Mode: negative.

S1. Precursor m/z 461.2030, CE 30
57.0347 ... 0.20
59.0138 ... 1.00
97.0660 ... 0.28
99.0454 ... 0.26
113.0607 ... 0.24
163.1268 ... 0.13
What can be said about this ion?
The ion is C21H33O11-. Retention time: 9.5 min.
Peaks: m/z 113.0607 C6H9O2-; m/z 99.0454 C5H7O2-; m/z 97.0660 C6H9O-; m/z 59.0138 C2H3O2-; m/z 57.0347 C3H5O-

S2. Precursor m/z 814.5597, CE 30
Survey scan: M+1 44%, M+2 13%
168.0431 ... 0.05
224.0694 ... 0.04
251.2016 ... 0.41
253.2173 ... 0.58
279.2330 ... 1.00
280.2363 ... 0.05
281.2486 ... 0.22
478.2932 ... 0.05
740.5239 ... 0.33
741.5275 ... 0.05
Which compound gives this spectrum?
Level 3: PC 34:3 | C42H78NO8P | [M+CH3COO]-. Retention time: 9.2 min.
Peaks: m/z 740.5239 C41H75NO8P- (loss of C3H6O2); m/z 478.2932 C23H45NO7P-; m/z 281.2486 C18H33O2-; m/z 279.2330 C18H31O2-; m/z 253.2173 C16H29O2-; m/z 251.2016 C16H27O2-; m/z 168.0431 C4H11NO4P-

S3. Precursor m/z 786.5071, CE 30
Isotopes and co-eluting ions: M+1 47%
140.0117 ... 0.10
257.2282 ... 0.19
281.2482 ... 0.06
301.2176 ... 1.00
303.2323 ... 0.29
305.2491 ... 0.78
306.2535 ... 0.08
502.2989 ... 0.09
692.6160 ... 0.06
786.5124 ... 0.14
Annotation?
[M-H]- of PE 40:8, C45H74NO8P (rule-based lipid annotation). Retention time: 9.0 min.
Peaks: m/z 786.5124 C45H73NO8P- precursor; m/z 305.2491 C20H33O2-; m/z 303.2323 C20H31O2-; m/z 301.2176 C20H29O2-; m/z 281.2482 C18H33O2-; m/z 257.2282 C19H29-; m/z 140.0117 C2H7NO4P-

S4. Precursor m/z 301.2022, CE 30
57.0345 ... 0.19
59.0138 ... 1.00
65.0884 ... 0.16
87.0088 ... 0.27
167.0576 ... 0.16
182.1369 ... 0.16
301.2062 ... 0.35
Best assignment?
The ion is C16H29O5-. Retention time: 9.7 min.
Peaks: m/z 87.0088 C3H3O3-; m/z 59.0138 C2H3O2-; m/z 57.0345 C3H5O-

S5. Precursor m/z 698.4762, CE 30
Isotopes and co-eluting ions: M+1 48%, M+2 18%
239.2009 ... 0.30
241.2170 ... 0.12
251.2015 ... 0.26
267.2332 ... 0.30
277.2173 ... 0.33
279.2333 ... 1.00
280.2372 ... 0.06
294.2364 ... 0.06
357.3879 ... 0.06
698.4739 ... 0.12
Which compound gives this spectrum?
C38H69NO8P-; most likely C38H70NO8P as [M-H]-. No structure assigned. Retention time: 9.1 min.
Peaks: m/z 698.4739 C38H69NO8P- precursor; m/z 279.2333 C18H31O2-; m/z 277.2173 C18H29O2-; m/z 267.2332 C17H31O2-; m/z 251.2015 C16H27O2-; m/z 241.2170 C15H29O2-; m/z 239.2009 C15H27O2-

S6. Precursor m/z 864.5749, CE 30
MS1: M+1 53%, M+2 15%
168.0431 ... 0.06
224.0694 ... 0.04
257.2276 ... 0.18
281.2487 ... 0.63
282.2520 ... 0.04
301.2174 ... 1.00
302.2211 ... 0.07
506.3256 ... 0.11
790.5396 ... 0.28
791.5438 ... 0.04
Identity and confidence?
Level 3: PC 18:1_20:5 | C46H80NO8P | [M+CH3COO]-. Retention time: 9.5 min.
Peaks: m/z 790.5396 C45H77NO8P- (loss of C3H6O2); m/z 506.3256 C25H49NO7P-; m/z 301.2174 C20H29O2-; m/z 281.2487 C18H33O2-; m/z 257.2276 C19H29-; m/z 224.0694 C7H15NO5P-; m/z 168.0431 C4H11NO4P-

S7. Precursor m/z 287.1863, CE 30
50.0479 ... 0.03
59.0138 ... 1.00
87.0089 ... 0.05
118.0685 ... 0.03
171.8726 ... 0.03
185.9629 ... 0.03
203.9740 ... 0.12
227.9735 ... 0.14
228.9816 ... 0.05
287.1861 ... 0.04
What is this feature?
The ion is C15H27O5-. Another ion of the same compound would help confirm this. Retention time: 8.9 min.
Peaks: m/z 287.1861 C15H27O5- precursor; m/z 87.0089 C3H3O3-; m/z 59.0138 C2H3O2-

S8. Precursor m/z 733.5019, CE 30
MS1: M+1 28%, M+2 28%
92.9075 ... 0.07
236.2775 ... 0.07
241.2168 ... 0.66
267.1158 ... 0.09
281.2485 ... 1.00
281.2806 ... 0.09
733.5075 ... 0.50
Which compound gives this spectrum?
C39H74O10P-; most likely C39H75O10P as [M-H]-. No structure assigned. Retention time: 9.3 min.
Peaks: m/z 733.5075 C39H74O10P- precursor; m/z 281.2485 C18H33O2-; m/z 267.1158 C14H20O3P-; m/z 241.2168 C15H29O2-

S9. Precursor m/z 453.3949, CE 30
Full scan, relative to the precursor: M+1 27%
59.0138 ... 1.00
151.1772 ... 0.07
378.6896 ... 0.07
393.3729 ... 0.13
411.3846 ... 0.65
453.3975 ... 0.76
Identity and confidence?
The ion is C28H53O4-. Retention time: 9.2 min.
Peaks: m/z 453.3975 C28H53O4- precursor; m/z 411.3846 C26H51O3- (loss of C2H2O); m/z 393.3729 C26H49O2- (loss of C2H4O2); m/z 59.0138 C2H3O2-

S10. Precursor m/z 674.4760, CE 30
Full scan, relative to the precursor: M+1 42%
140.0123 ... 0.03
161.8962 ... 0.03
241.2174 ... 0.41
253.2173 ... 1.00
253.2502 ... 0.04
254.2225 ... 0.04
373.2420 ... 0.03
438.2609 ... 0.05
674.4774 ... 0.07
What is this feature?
Lipid: PE 15:0_16:1 (C36H70NO8P, [M-H]-). Retention time: 9.8 min.
Peaks: m/z 674.4774 C36H69NO8P- precursor; m/z 253.2173 C16H29O2-; m/z 241.2174 C15H29O2-

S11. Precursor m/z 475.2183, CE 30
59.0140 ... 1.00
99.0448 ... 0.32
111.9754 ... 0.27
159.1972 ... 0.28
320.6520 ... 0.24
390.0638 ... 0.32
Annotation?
The ion is C22H35O11-. Another ion of the same compound would help confirm this. Retention time: 9.2 min.
Peaks: m/z 99.0448 C5H7O2-; m/z 59.0140 C2H3O2-

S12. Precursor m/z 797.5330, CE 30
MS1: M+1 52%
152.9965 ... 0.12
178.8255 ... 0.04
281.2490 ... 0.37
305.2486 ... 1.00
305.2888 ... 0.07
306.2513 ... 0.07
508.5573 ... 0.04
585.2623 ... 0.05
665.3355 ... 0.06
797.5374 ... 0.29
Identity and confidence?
Lipid: PG 18:1_20:3 (C44H79O10P, [M-H]-). Chain lengths come from the fragments; sn-positions and double-bond positions are open. Retention time: 9.9 min.
Peaks: m/z 797.5374 C44H78O10P- precursor; m/z 305.2486 C20H33O2-; m/z 281.2490 C18H33O2-; m/z 152.9965 C3H6O5P-

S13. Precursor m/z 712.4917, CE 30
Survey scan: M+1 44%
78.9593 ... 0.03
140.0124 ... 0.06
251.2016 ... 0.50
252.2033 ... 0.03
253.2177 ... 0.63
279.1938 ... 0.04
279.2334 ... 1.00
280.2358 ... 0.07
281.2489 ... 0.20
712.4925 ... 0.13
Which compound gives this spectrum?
PE 16:1_18:2, C39H72NO8P, [M-H]-; phosphatidylethanolamine by its class-specific fragments. Double-bond positions are not determined. Retention time: 9.8 min.
Peaks: m/z 712.4925 C39H71NO8P- precursor; m/z 281.2489 C18H33O2-; m/z 279.2334 C18H31O2-; m/z 253.2177 C16H29O2-; m/z 251.2016 C16H27O2-; m/z 140.0124 C2H7NO4P-

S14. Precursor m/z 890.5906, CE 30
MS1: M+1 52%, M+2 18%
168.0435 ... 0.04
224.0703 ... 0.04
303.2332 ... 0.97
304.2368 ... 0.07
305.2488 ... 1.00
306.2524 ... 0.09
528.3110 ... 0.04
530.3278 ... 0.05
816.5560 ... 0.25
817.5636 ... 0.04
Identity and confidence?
Level 3: PC 20:3_20:4 | C48H82NO8P | [M+CH3COO]-. Double-bond positions are not determined. Retention time: 9.4 min.
Peaks: m/z 816.5560 C47H79NO8P- (loss of C3H6O2); m/z 528.3110 C27H47NO7P-; m/z 305.2488 C20H33O2-; m/z 303.2332 C20H31O2-; m/z 168.0435 C4H11NO4P-

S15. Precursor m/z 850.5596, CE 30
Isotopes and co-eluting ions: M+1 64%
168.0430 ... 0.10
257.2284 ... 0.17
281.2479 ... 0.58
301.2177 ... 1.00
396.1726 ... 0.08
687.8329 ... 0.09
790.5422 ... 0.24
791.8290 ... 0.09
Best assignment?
Lipid: PC 18:1_20:5 (C46H80NO8P, [M+HCOO]-). Double-bond positions are not determined. Retention time: 9.5 min.
Peaks: m/z 396.1726 C23H27NO3P-; m/z 301.2177 C20H29O2-; m/z 281.2479 C18H33O2-; m/z 257.2284 C19H29-; m/z 168.0430 C4H11NO4P-

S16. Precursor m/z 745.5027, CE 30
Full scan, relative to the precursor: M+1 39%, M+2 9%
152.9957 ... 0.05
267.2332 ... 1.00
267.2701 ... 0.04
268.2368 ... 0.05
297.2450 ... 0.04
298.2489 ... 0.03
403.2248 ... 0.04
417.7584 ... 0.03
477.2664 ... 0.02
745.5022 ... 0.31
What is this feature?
[M-H]- of PG 17:1_17:1, C40H75O10P (rule-based lipid annotation). Retention time: 9.4 min.
Peaks: m/z 745.5022 C40H74O10P- precursor; m/z 403.2248 C20H36O6P-; m/z 267.2332 C17H31O2-; m/z 152.9957 C3H6O5P-

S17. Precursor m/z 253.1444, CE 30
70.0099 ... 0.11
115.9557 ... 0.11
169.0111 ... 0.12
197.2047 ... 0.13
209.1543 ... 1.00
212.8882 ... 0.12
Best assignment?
C14H21O4-; most likely C14H22O4 as [M-H]-. No structure assigned. Retention time: 9.4 min.
Structure candidates for C14H22O4 [M-H]-, most likely first: C=C1C(=O)OC(CCCCCCCC)C1C(=O)O: 0.27; 4-methyl-2-octyl-5-oxo-2H-furan-3-carboxylic acid, CCCCCCCCC1OC(=O)C(C)=C1C(=O)O: 0.03; something else: 0.70
Peaks: m/z 209.1543 C13H21O2- (loss of CO2)

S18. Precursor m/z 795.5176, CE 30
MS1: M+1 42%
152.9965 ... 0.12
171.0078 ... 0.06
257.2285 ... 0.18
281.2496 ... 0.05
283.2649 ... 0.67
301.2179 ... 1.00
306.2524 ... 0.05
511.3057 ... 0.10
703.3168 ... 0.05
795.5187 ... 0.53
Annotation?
PG 18:0_20:5, C44H77O10P, [M-H]-; phosphatidylglycerol (or its isomer BMP) by its class-specific fragments. Double-bond positions are not determined. Retention time: 9.7 min.
Peaks: m/z 795.5187 C44H76O10P- precursor; m/z 511.3057 C24H48O9P-; m/z 301.2179 C20H29O2-; m/z 283.2649 C18H35O2-; m/z 281.2496 C18H33O2-; m/z 257.2285 C19H29-; m/z 152.9965 C3H6O5P-

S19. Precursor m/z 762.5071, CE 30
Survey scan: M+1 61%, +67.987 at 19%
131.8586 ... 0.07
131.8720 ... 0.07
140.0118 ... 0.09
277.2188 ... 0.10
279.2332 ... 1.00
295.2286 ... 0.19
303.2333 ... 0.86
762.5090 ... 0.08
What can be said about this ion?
Level 3: PE 18:2_20:4 | C43H74NO8P | [M-H]-. Retention time: 9.4 min.
Peaks: m/z 762.5090 C43H73NO8P- precursor; m/z 303.2333 C20H31O2-; m/z 295.2286 C18H31O3-; m/z 279.2332 C18H31O2-; m/z 140.0118 C2H7NO4P-

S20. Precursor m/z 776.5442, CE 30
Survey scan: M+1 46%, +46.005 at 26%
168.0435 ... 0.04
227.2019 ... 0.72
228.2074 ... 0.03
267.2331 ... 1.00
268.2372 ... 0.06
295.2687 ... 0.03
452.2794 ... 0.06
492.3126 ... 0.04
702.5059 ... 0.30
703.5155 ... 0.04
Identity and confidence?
PC 14:0_17:1, C39H76NO8P, [M+CH3COO]-; phosphatidylcholine by its class-specific fragments. Double-bond positions are not determined. Retention time: 9.8 min.
Peaks: m/z 452.2794 C21H43NO7P-; m/z 267.2331 C17H31O2-; m/z 227.2019 C14H27O2-

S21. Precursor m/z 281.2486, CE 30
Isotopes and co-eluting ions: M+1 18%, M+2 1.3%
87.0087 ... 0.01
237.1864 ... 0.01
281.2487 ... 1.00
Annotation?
The ion is C18H33O2-. Another ion of the same compound would help confirm this. Retention time: 9.2 min.
Peaks: m/z 281.2487 C18H33O2- precursor; m/z 237.1864 C15H25O2- (loss of C3H8)

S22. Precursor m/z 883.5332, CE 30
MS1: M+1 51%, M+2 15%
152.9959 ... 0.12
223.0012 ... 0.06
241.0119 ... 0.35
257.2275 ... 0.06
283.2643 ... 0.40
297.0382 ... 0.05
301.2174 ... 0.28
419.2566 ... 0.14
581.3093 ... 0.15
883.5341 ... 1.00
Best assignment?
Level 3: PI 18:0_20:5 | C47H81O13P | [M-H]-. Retention time: 9.2 min.
Peaks: m/z 883.5341 C47H80O13P- precursor; m/z 581.3093 C27H50O11P-; m/z 419.2566 C21H40O6P-; m/z 301.2174 C20H29O2-; m/z 297.0382 C9H14O9P-; m/z 283.2643 C18H35O2-; m/z 257.2275 C19H29-; m/z 241.0119 C6H10O8P-; m/z 223.0012 C6H8O7P-; m/z 152.9959 C3H6O5P-

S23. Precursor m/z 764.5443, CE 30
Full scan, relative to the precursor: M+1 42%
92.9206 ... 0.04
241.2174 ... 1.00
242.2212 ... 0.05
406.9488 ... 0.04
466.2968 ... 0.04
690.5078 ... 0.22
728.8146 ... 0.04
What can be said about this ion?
Fragments are those of a phosphatidylcholine. Mass fits PC 15:0_15:0, C38H76NO8P, as [M+CH3COO]-. Retention time: 9.7 min.
Peaks: m/z 690.5078 C37H73NO8P- (loss of C3H6O2); m/z 241.2174 C15H29O2-

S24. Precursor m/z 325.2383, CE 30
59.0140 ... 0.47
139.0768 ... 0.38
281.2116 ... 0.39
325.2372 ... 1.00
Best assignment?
The ion is C19H33O4-. Retention time: 9.1 min.
Peaks: m/z 325.2372 C19H33O4- precursor; m/z 281.2116 C17H29O3- (loss of C2H4O); m/z 139.0768 C8H11O2- (loss of C11H22O2); m/z 59.0140 C2H3O2-

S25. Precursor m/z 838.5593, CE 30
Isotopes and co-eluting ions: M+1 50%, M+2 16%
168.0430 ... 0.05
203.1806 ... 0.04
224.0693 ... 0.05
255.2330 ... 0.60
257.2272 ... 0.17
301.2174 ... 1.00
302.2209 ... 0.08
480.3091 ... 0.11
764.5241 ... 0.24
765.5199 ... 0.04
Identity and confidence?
Lipid: PC 16:0_20:5 (C44H78NO8P, [M+CH3COO]-). Double-bond positions are not determined. Retention time: 9.4 min.
Peaks: m/z 764.5241 C43H75NO8P- (loss of C3H6O2); m/z 480.3091 C23H47NO7P-; m/z 301.2174 C20H29O2-; m/z 257.2272 C19H29-; m/z 255.2330 C16H31O2-; m/z 224.0693 C7H15NO5P-; m/z 203.1806 C15H23-; m/z 168.0430 C4H11NO4P-

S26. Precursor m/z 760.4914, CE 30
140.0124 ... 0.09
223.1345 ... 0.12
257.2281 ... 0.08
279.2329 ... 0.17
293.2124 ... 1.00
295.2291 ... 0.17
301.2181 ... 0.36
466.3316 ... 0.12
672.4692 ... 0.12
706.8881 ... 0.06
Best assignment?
C43H71NO8P-; most likely C43H72NO8P as [M-H]-. No structure assigned. Retention time: 9.0 min.
Peaks: m/z 301.2181 C20H29O2-; m/z 293.2124 C18H29O3-; m/z 279.2329 C18H31O2-; m/z 257.2281 C19H29-; m/z 223.1345 C13H19O3-; m/z 140.0124 C2H7NO4P-

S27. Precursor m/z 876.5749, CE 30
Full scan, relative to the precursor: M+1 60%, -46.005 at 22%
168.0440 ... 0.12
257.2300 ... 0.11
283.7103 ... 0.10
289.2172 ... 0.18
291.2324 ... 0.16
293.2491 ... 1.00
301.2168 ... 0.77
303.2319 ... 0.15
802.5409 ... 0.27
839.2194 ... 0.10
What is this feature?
Level 3: PC 19:2_20:5 | C47H80NO8P | [M+CH3COO]-. Double-bond positions are not determined. Retention time: 9.0 min.
Peaks: m/z 802.5409 C46H77NO8P- (loss of C3H6O2); m/z 301.2168 C20H29O2-; m/z 293.2491 C19H33O2-; m/z 291.2324 C19H31O2-; m/z 289.2172 C19H29O2-; m/z 168.0440 C4H11NO4P-

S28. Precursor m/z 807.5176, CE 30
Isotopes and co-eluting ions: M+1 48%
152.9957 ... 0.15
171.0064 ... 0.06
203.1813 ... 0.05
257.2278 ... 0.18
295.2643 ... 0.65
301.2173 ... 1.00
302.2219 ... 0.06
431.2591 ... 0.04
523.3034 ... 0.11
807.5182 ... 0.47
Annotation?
[M-H]- of PG 19:1_20:5, C45H77O10P (rule-based lipid annotation). Double-bond positions are not determined. Retention time: 9.1 min.
Peaks: m/z 807.5182 C45H76O10P- precursor; m/z 523.3034 C25H48O9P-; m/z 301.2173 C20H29O2-; m/z 295.2643 C19H35O2-; m/z 257.2278 C19H29-; m/z 203.1813 C15H23-; m/z 171.0064 C3H8O6P-; m/z 152.9957 C3H6O5P-

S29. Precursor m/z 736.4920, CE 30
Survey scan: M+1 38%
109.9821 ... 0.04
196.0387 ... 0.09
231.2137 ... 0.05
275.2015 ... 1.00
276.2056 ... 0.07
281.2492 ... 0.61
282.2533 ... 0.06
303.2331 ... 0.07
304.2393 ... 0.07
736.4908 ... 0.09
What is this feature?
Head-group and chain ions give phosphatidylethanolamine: PE 18:1_18:4, C41H72NO8P, [M-H]-. Double-bond positions are not determined. Retention time: 9.3 min.
Peaks: m/z 736.4908 C41H71NO8P- precursor; m/z 303.2331 C20H31O2-; m/z 281.2492 C18H33O2-; m/z 275.2015 C18H27O2-; m/z 196.0387 C5H11NO5P-

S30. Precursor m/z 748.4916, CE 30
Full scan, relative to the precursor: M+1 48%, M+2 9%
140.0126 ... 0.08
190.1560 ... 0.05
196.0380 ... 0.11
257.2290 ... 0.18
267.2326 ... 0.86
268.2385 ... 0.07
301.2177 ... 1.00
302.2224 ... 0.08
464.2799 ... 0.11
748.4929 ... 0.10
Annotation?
PE 17:1_20:5, C42H72NO8P, [M-H]-; phosphatidylethanolamine by its class-specific fragments. Retention time: 9.4 min.
Peaks: m/z 748.4929 C42H71NO8P- precursor; m/z 301.2177 C20H29O2-; m/z 267.2326 C17H31O2-; m/z 196.0380 C5H11NO5P-; m/z 140.0126 C2H7NO4P-

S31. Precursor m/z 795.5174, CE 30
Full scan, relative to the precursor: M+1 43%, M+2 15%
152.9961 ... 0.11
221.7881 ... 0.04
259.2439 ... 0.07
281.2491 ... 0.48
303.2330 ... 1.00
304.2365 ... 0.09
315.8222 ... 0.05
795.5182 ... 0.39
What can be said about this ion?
Head-group and chain ions give phosphatidylglycerol (or its isomer BMP): PG 18:1_20:4, C44H77O10P, [M-H]-. Chain lengths come from the fragments; sn-positions and double-bond positions are open. Retention time: 9.0 min.
Peaks: m/z 795.5182 C44H76O10P- precursor; m/z 303.2330 C20H31O2-; m/z 281.2491 C18H33O2-; m/z 259.2439 C19H31-; m/z 152.9961 C3H6O5P-

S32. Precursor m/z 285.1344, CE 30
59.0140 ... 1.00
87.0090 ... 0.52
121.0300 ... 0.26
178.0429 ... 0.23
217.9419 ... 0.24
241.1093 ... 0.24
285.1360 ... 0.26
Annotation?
The ion is C14H21O6-. Retention time: 9.3 min.
Peaks: m/z 285.1360 C14H21O6- precursor; m/z 121.0300 C7H5O2- (loss of C7H16O4); m/z 87.0090 C3H3O3- (loss of C11H18O3); m/z 59.0140 C2H3O2-

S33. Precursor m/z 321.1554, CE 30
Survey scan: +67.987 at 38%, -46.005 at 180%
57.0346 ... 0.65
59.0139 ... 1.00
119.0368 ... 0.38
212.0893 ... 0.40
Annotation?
The ion is C14H25O8-. Retention time: 9.1 min.
Peaks: m/z 59.0139 C2H3O2-; m/z 57.0346 C3H5O-

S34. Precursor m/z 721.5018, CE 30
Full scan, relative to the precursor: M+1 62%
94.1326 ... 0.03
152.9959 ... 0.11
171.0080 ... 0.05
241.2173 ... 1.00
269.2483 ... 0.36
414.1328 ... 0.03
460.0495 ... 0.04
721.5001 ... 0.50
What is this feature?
[M-H]- of PG 15:0_17:0, C38H75O10P (rule-based lipid annotation). Retention time: 9.7 min.
Peaks: m/z 721.5001 C38H74O10P- precursor; m/z 269.2483 C17H33O2-; m/z 241.2173 C15H29O2-; m/z 152.9959 C3H6O5P-

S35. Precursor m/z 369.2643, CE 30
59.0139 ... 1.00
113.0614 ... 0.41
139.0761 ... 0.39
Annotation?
The ion is C21H37O5-. Retention time: 9.4 min.
Peaks: m/z 139.0761 C8H11O2-; m/z 113.0614 C6H9O2-; m/z 59.0139 C2H3O2-

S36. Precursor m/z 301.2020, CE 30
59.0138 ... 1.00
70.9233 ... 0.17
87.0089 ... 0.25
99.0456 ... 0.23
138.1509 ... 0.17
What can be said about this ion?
The ion is C16H29O5-. Retention time: 9.1 min.
Peaks: m/z 99.0456 C5H7O2-; m/z 87.0089 C3H3O3-; m/z 59.0138 C2H3O2-

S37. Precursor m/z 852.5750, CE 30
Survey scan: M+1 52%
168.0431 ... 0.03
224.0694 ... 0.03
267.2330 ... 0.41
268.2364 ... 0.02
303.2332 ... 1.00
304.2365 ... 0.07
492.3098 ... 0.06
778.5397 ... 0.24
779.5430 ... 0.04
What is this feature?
Lipid: PC 17:1_20:4 (C45H80NO8P, [M+CH3COO]-). Retention time: 9.7 min.
Peaks: m/z 778.5397 C44H77NO8P- (loss of C3H6O2); m/z 492.3098 C24H47NO7P-; m/z 303.2332 C20H31O2-; m/z 267.2330 C17H31O2-

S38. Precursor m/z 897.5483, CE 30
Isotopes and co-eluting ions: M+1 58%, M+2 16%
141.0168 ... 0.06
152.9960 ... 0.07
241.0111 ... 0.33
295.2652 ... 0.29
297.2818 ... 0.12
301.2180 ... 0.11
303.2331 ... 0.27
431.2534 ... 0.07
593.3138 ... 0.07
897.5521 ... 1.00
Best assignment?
Lipid: PI 39:5 (C48H83O13P, [M-H]-). Sum composition; the individual chains are not resolved. Retention time: 9.9 min.
Peaks: m/z 897.5521 C48H82O13P- precursor; m/z 303.2331 C20H31O2-; m/z 301.2180 C20H29O2-; m/z 295.2652 C19H35O2-; m/z 241.0111 C6H10O8P-; m/z 152.9960 C3H6O5P-

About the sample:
Organism or sample type: Caenorhabditis elegans
Acquired on: Thermo Orbitrap ID-X Tribrid
Medium: NGM plates with OP50, 51 mM NaCl
Method: negative mode lipidomics, C18
Material: whole worms (day 1 adults)
Time: day 1 adult
Genotype: osm-8(dr170) mutant
Sample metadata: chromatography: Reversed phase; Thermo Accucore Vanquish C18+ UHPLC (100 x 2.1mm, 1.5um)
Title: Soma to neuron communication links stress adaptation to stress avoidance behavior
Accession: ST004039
